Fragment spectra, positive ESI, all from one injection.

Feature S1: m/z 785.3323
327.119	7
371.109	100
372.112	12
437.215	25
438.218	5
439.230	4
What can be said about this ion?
No annotation. Retention 280 s.

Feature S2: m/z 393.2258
81.070	56	C6H9+
85.028	59	C4H5O2+
95.049	42	C6H7O+
95.085	57	C7H11+
107.085	54	C8H11+
109.101	84	C8H13+
119.085	65	C9H11+
121.101	54	C9H13+
133.101	55	C10H13+
145.101	100	C11H13+
147.117	44	C11H15+
149.023	61	C8H5O3+
159.116	63	C12H15+
161.096	41	C11H13O+
173.132	73	C13H17+
187.148	67	C14H19+
201.127	57	C14H17O+
215.143	49	C15H19O+
219.138	41	C14H19O2+
247.132	75	C15H19O3+
311.164	42	C20H23O3+
329.175	49	C20H25O4+
332.175	52
347.183	44
349.128	39
357.168	48
375.179	49
393.225	83	C22H33O6+ precursor
Annotation?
Ion formula probably C22H33O6+. Retention 280 s.

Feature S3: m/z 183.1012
123.044	14	C7H7O2+
125.059	3	C7H9O2+
139.075	3	C8H11O2+
141.054	100	C7H9O3+
142.058	5
165.091	14	C10H13O2+
167.070	2
183.101	41	C10H15O3+ precursor
Which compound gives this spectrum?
Level 3: related to the [M+H]+ ion of 2-Methyl-5-(prop-1-en-2-yl)cyclohex-3-enone, C=C(C)C1C=CC(C)C(=O)C1, with +O2 (+31.9898 Da). Ion C10H15O3+, neutral C10H14O3. Likely change: two more oxygens. Treat the relationship as a lead only. Retention 280 s.

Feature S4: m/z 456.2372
69.070	8	C5H9+
71.049	13	C4H7O+
81.070	14	C6H9+
93.070	9	C7H9+
95.049	10	C6H7O+
95.085	9	C7H11+
97.065	8	C6H9O+
105.070	24	C8H9+
107.085	11	C8H11+
111.080	9	C7H11O+
119.085	10	C9H11+
121.101	9	C9H13+
133.101	11	C10H13+
147.117	36	C11H15+
161.096	10	C11H13O+
173.096	8	C12H13O+
189.091	10	C12H13O2+
246.112	8	C14H16NO3+
262.107	18	C14H16NO4+
264.123	9	C14H18NO4+
279.138	13	C19H19O2+
290.102	40	C15H16NO5+
343.154	11	C20H23O5+
421.231	8
437.271	8
438.227	19	C26H32NO5+
439.242	11
456.240	100	C26H34NO6+ precursor
What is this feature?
Ion formula C26H34NO6+; adduct and structure open. Retention 282 s.

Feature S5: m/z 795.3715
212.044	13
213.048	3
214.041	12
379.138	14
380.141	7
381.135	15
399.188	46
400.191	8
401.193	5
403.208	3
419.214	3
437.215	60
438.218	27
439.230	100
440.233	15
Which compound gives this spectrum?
Unknown. Retention 282 s.

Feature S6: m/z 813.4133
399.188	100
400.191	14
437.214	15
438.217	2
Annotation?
Not annotated. Retention 283 s.

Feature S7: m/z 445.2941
85.065	16	C5H9O+
95.049	10	C6H7O+
95.085	5	C7H11+
107.085	5	C8H11+
113.059	13	C6H9O2+
121.065	6	C8H9O+
123.080	6	C8H11O+
133.101	5	C10H13+
145.101	5	C11H13+
147.116	5	C11H15+
219.174	5	C15H23O+
251.175	11
267.174	18	C19H23O+
285.184	9	C19H25O2+
295.204	6	C21H27O+
297.220	5	C21H29O+
313.215	21	C21H29O2+
341.210	7	C22H29O3+
351.231	5	C24H31O2+
369.241	8	C24H33O3+
390.071	16
391.262	18	C27H35O2+
401.253	8
409.272	100	C27H37O3+
410.276	19
427.283	39	C27H39O4+
428.287	8
445.294	45	C27H41O5+ precursor
Annotation?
Ion formula C27H41O5+; adduct and structure open. Retention 283 s.

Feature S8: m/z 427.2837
67.054	13	C5H7+
81.070	8	C6H9+
85.065	50	C5H9O+
86.096	22
95.049	8	C6H7O+
95.085	8	C7H11+
105.070	14	C8H9+
107.085	8	C8H11+
113.059	30	C6H9O2+
119.085	10	C9H11+
123.080	10	C8H11O+
143.085	19	C11H11+
145.101	8	C11H13+
147.116	32	C11H15+
157.101	11	C12H13+
159.117	9	C12H15+
209.132	15	C16H17+
249.163	33	C19H21+
261.039	17
267.174	100	C19H23O+
268.177	12
285.184	9	C19H25O2+
297.220	17	C21H29O+
343.044	8
348.216	7
391.262	21	C27H35O2+
409.273	34	C27H37O3+
427.282	32	C27H39O4+ precursor
What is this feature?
Level 4: C27H39O4+. May be an in-source fragment of S7. Retention 284 s.

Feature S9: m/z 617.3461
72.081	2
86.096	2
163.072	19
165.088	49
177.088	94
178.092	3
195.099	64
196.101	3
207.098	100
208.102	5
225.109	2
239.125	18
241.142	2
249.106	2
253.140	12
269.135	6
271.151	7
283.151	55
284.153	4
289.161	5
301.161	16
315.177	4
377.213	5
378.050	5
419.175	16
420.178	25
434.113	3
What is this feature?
Unassigned. Retention 284 s.

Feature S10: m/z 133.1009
55.054	3
79.054	8	C6H7+
86.096	2
91.054	26	C7H7+
105.070	83	C8H9+
106.065	5
106.073	5
131.085	4
133.101	100	C10H13+ precursor
Identity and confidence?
Ion formula C10H13+; adduct and structure open. May be an in-source fragment. Retention 285 s.

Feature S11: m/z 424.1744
71.013	3
105.070	5	C8H9+
107.085	3
120.044	33	C7H6NO+
133.101	6	C10H13+
145.101	4
147.116	9	C11H15+
171.116	5	C13H15+
172.039	83	C10H6NO2+
173.042	5
175.075	37	C11H11O2+
189.127	10	C13H17O+
190.049	100	C10H8NO3+
191.053	6
199.111	6	C14H15O+
200.034	4
214.049	3
216.029	3
217.122	23	C14H17O2+
218.044	26	C11H8NO4+
233.117	17	C14H17O3+
234.039	5	C11H8NO5+
258.039	6	C13H8NO5+
364.117	12	C21H18NO5+
388.153	3
406.164	30	C24H24NO5+
407.167	5
424.174	99	C24H26NO6+ precursor
Best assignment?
C24H26NO6+; most likely C24H25NO6 as [M+H]+. No structure assigned. Retention 285 s.

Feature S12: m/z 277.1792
79.054	2
81.033	2
81.070	2
83.049	6	C5H7O+
91.054	2
93.070	2
95.049	7	C6H7O+
105.070	9	C8H9+
107.085	3
111.044	100	C6H7O2+
112.047	3
113.059	3
119.085	2
121.064	3
131.085	2
133.101	3
145.101	7	C11H13+
147.116	23	C11H15+
165.091	5	C10H13O2+
165.127	2
199.148	2
259.169	5	C17H23O2+
277.179	23	C17H25O3+ precursor
Which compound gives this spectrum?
Ion formula C17H25O3+; adduct and structure open. Retention 285 s.

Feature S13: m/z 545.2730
67.054	14	C5H7+
85.065	41	C5H9O+
95.049	20	C6H7O+
95.085	17	C7H11+
97.065	18	C6H9O+
109.065	17	C7H9O+
113.059	26	C6H9O2+
121.065	24	C8H9O+
123.080	31	C8H11O+
161.096	18	C11H13O+
173.096	24	C12H13O+
187.111	16	C13H15O+
229.158	19	C16H21O+
239.143	16	C17H19O+
263.142	15	C19H19O+
281.153	41	C19H21O2+
293.189	27	C21H25O+
299.163	23	C19H23O3+
309.184	28	C21H25O2+
311.200	24	C21H27O2+
347.200	17	C24H27O2+
365.210	33	C24H29O3+
387.232	14	C27H31O2+
405.241	41	C27H33O3+
423.252	39	C27H35O4+
469.221	77	C27H33O7+
527.262	30	C30H39O8+
545.272	100	C30H41O9+ precursor
What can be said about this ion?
Ion formula C30H41O9+; adduct and structure open. Retention 286 s.

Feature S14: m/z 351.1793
85.028	3
103.039	7	C4H7O3+
109.101	2
145.064	14	C10H9O+
147.080	2
175.075	13	C11H11O2+
185.132	4
201.127	2
203.143	5	C14H19O+
213.127	100	C15H17O+
214.130	9
231.137	51	C15H19O2+
232.141	5
351.178	7	C19H27O6+ precursor
What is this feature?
C19H27O6+; most likely C19H26O6 as [M+H]+. No structure assigned. Retention 287 s.

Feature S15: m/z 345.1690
79.054	3
95.049	7	C6H7O+
105.070	3
107.085	5	C8H11+
109.101	3
119.085	2
131.085	4	C10H11+
133.101	10	C10H13+
135.080	3
139.039	6	C7H7O3+
145.101	6	C11H13+
147.116	3
149.060	3
159.116	4	C12H15+
163.075	5	C10H11O2+
165.054	37	C9H9O3+
187.148	7	C14H19+
191.070	100	C11H11O3+
192.073	7
201.163	7	C15H21+
217.085	5	C13H13O3+
267.137	3
285.148	23	C18H21O3+
286.151	3
303.158	3
309.184	2
327.194	6
345.168	9	C20H25O5+ precursor
What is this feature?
Ion formula C20H25O5+; adduct and structure open. Retention 287 s.

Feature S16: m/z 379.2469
81.070	23	C6H9+
95.049	60	C6H7O+
95.085	25	C7H11+
107.085	25	C8H11+
109.101	54	C8H13+
119.085	57	C9H11+
121.101	49	C9H13+
123.044	81	C7H7O2+
133.101	31	C10H13+
145.101	39	C11H13+
147.116	40	C11H15+
155.070	51	C8H11O3+
157.101	18	C12H13+
159.117	24	C12H15+
187.148	44	C14H19+
189.163	81	C14H21+
203.143	24	C14H19O+
221.153	34	C14H21O2+
225.127	20
235.132	23	C14H19O3+
293.189	20	C21H25O+
297.184	18	C20H25O2+
311.200	32	C21H27O2+
325.179	18
343.188	28
343.226	100	C22H31O3+
361.199	25
361.237	48	C22H33O4+
Best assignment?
Ion formula C22H35O5+; adduct and structure open. Retention 287 s.

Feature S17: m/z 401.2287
177.052	6	C8H10NaO3+
247.166	70	C14H24NaO2+
248.170	6
401.229	100	C22H34NaO5+ precursor
Best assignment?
C22H34NaO5+; most likely C22H34O5 as [M+Na]+. No structure assigned. Retention 287 s.
Chance of each structure for C22H34O5 [M+Na]+: Tricycloalternarene 7b, COC1CCC2=C(CC3C(C(C)CCC(O)C(C)(C)O)=CCC3(C)O2)C1=O: 9%; Tricycloalternarene 7a, COC1CCC(=O)C2=C1OC1(C)CC=C(C(C)CCC(O)C(C)(C)O)C1C2: 7%; none of these: 84%

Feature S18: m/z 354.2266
81.070	10	C6H9+
93.070	7	C7H9+
95.049	8	C6H7O+
95.085	9	C7H11+
105.070	14	C8H9+
107.085	9	C8H11+
111.044	100	C6H7O2+
119.085	8	C9H11+
121.101	8	C9H13+
129.054	23	C6H9O3+
133.101	9	C10H13+
145.101	13	C11H13+
147.116	53	C11H15+
153.018	21	C7H5O4+
165.127	27	C11H17O+
193.122	18	C12H17O2+
213.127	13
214.130	17
215.133	16
231.137	6
232.141	7
233.144	10
259.169	21	C17H23O2+
277.179	95	C17H25O3+
278.182	11
301.143	10
337.119	35
337.205	6
Identity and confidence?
C19H32NO5+; most likely C19H28O5 as [M+NH4]+. No structure assigned. Retention 287 s.

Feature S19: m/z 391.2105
57.070	11	C4H9+
71.085	16	C5H11+
72.044	12
101.060	30	C5H9O2+
119.085	10	C9H11+
129.054	25	C6H9O3+
142.049	12
145.101	21	C11H13+
149.023	100	C8H5O3+
159.116	13	C12H15+
167.033	14	C8H7O4+
173.132	16	C13H17+
177.088	29
182.044	20
201.163	27	C15H21+
207.099	22
288.122	11
295.169	12	C20H23O2+
313.180	11	C20H25O3+
323.163	12	C21H23O3+
330.169	47
331.174	16
336.003	31
345.016	20
350.055	16
359.145	25
373.160	10
391.210	24	C22H31O6+ precursor
What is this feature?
Ion formula C22H31O6+; adduct and structure open. Retention 287 s.

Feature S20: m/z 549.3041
67.054	26	C5H7+
85.065	73	C5H9O+
95.049	31	C6H7O+
95.085	25	C7H11+
113.059	74	C6H9O2+
123.080	20	C8H11O+
133.101	15	C10H13+
157.101	15	C12H13+
169.101	15	C13H13+
187.148	40	C14H19+
209.132	12	C16H17+
227.142	12	C16H19O+
257.190	12	C18H25O+
267.174	34	C19H23O+
281.189	18	C20H25O+
285.184	19	C19H25O2+
295.169	27	C20H23O2+
295.205	56	C21H27O+
297.220	90	C21H29O+
333.220	18
351.231	21	C24H31O2+
391.262	23	C27H35O2+
409.272	54	C27H37O3+
427.283	21	C27H39O4+
473.252	41	C27H37O7+
531.295	100	C30H43O8+
532.299	17
549.305	36	C30H45O9+ precursor
Annotation?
Ion formula C30H45O9+; adduct and structure open. Retention 288 s.

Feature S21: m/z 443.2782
67.054	24	C5H7+
81.070	20	C6H9+
85.065	77	C5H9O+
95.049	25	C6H7O+
95.085	25	C7H11+
107.085	15	C8H11+
109.065	18	C7H9O+
109.101	15	C8H13+
113.059	49	C6H9O2+
121.064	18	C8H9O+
123.080	23	C8H11O+
133.101	17	C10H13+
171.116	21	C13H15+
227.143	15	C16H19O+
248.164	18
265.158	26	C19H21O+
283.169	37	C19H23O2+
293.190	14	C21H25O+
295.205	58	C21H27O+
311.199	25	C21H27O2+
313.215	28	C21H29O2+
367.225	15	C24H31O3+
389.246	24	C27H33O2+
407.257	100	C27H35O3+
408.260	19
425.267	96	C27H37O4+
426.271	18
443.277	83	C27H39O5+ precursor
Best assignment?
Ion formula C27H39O5+; adduct and structure open. Retention 288 s.

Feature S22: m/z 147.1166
55.018	3
55.054	2
67.054	6	C5H7+
69.070	2
79.054	4	C6H7+
81.070	5	C6H9+
91.054	28	C7H7+
93.070	3	C7H9+
100.112	2
103.054	2
105.070	72	C8H9+
106.073	4
107.049	4
117.070	2
118.065	11
119.049	4
119.085	43	C9H11+
120.044	2
120.089	3
123.964	10
124.015	3
129.070	4
145.101	3
147.116	100	C11H15+ precursor
Annotation?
Ion formula C11H15+; adduct and structure open. Retention 288 s.

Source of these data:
Organism: Alternaria
Mass spectrometer: Q Exactive
Preparation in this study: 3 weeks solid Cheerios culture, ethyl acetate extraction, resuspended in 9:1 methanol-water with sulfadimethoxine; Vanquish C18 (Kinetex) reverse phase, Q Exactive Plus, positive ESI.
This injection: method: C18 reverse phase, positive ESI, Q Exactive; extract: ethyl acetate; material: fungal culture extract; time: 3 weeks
Project: Chemical and Genetic Fungal Diversity
MassIVE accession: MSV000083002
